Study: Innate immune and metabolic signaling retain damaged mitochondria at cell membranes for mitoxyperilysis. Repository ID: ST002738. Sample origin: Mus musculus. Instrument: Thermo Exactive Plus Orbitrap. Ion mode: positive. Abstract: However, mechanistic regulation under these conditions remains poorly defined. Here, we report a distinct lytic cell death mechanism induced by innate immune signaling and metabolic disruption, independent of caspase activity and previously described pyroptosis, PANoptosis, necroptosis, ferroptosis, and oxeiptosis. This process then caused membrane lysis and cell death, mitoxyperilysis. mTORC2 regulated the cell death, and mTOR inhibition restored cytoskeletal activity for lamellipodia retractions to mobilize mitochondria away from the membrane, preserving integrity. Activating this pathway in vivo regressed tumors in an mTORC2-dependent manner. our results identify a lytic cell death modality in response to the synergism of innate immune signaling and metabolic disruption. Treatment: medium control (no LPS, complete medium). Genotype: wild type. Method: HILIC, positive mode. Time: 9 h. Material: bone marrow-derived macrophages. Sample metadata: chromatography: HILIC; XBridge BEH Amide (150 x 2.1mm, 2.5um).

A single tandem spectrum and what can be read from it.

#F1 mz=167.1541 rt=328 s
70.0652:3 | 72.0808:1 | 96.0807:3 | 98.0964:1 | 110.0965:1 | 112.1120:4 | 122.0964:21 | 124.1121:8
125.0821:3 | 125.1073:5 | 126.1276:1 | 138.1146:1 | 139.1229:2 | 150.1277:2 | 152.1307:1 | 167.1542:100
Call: Composition C10H19N2+; not identified further. Estimated probability 0.98.
